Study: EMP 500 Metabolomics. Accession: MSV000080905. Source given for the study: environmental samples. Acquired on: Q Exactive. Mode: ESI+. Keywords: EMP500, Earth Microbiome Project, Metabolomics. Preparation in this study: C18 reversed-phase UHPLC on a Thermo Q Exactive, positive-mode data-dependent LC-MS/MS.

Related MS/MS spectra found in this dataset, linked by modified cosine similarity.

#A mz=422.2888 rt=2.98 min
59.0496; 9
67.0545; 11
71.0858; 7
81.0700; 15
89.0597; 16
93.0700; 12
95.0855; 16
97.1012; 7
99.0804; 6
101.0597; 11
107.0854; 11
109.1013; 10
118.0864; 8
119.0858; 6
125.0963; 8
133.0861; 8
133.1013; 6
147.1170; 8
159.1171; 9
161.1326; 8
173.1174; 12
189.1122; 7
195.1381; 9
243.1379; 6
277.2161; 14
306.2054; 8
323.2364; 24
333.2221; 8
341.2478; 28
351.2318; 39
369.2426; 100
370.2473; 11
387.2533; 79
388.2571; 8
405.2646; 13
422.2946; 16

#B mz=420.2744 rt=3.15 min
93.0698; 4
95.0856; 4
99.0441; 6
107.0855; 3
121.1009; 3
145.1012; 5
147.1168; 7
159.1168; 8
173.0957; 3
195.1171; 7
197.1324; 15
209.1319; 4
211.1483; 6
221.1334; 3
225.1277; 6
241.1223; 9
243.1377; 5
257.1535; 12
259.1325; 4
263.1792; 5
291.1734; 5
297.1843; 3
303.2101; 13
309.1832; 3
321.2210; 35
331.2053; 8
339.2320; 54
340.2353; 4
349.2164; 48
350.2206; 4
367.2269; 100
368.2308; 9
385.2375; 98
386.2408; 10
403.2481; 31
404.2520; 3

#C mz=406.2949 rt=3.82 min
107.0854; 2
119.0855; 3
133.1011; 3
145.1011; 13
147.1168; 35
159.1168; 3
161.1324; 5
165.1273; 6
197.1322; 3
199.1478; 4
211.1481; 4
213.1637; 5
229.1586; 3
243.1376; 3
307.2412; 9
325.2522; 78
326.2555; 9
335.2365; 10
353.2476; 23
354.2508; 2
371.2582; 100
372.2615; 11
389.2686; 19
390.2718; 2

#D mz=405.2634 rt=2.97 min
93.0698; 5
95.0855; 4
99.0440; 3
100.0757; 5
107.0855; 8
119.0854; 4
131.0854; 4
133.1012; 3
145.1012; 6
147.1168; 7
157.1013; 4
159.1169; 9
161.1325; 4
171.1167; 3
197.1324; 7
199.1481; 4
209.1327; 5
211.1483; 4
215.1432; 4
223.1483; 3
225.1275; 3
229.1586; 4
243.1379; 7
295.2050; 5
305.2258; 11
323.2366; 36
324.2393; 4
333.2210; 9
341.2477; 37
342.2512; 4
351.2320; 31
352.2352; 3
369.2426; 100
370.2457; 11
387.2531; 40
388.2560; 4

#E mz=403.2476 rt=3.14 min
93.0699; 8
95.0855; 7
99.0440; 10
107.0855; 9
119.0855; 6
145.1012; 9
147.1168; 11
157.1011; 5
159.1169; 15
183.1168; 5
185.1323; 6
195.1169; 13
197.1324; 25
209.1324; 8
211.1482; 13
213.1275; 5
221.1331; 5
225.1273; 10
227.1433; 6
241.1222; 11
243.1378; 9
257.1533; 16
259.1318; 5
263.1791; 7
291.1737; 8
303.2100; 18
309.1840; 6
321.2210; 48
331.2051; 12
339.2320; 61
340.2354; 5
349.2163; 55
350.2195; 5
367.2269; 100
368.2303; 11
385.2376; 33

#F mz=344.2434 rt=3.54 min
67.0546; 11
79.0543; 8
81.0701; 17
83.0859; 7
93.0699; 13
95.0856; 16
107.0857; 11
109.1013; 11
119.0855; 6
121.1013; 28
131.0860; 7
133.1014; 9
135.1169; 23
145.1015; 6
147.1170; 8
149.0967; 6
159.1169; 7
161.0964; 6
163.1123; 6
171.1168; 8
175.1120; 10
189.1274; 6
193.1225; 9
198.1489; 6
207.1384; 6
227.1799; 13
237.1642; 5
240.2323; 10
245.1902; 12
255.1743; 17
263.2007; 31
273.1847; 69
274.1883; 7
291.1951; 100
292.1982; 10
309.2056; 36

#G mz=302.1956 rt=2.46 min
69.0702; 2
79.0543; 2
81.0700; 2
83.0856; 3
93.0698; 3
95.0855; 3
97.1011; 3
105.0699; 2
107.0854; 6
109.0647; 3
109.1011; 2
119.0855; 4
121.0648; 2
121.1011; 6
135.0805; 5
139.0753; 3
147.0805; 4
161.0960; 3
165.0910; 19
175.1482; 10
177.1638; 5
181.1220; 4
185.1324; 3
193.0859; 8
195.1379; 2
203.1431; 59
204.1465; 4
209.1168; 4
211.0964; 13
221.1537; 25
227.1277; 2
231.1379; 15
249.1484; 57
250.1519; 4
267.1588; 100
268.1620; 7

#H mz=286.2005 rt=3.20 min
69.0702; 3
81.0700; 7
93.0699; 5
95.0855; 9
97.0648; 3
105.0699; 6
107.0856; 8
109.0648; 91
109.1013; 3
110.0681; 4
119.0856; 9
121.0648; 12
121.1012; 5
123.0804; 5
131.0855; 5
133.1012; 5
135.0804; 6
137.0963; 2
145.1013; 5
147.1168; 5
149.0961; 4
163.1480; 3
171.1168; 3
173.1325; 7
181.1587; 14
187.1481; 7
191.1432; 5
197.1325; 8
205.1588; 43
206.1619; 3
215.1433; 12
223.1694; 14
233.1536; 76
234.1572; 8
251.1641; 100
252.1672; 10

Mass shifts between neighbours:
B = E +H3N (17.0267)
B = C +O -H2 (13.9795)
B = F +C6H4 (76.0309)
B = H +C9H10O (134.0738)
A = B +H2 (2.0144)
B = G +C9H10 (118.0788)
D = E +H2 (2.0158)

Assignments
B: Formula C24H34O5, ion [M+NH4]+. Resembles Dehydrocholic acid (CC(CCC(=O)O)C1CCC2C3C(=O)CC4CC(=O)CCC4(C)C3CC(=O)C12C) but not peak for peak; possibly an isomer.
E: Putatively Dehydrocholic acid (C24H34O5, [M+H]+): CC(CCC(=O)O)C1CCC2C3C(=O)CC4CC(=O)CCC4(C)C3CC(=O)C12C May be an in-source fragment of B.
C: Ion formula C24H40NO4+; adduct and structure open. Class: Steroids and steroid derivatives. Estimated probability 1.00.
F: Level 3: related to the [M+NH4]+ ion of alprostadil, CCCCCC(O)C=CC1C(O)CC(=O)C1CCCCCCC(=O)O, with -C2H4 (-28.0313 Da). 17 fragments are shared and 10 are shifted. Likely C18H30O5, observed as [M+NH4]+. Treat the relationship as a lead only.
H: Likely formula C15H24O4 ([M+NH4]+, ion C15H28NO4+).
A: Ion formula C24H40NO5+; adduct and structure open.
G: Ion formula C15H28NO5+; adduct and structure open. Estimated probability 1.00.
D: Formula C24H36O5, ion [M+H]+. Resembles 3a-7,12-diketo-cholanic-acid (CC(CCC(=O)O)C1CCC2C3C(=O)CC4CC(O)CCC4(C)C3CC(=O)C12C) but not peak for peak; possibly an isomer.
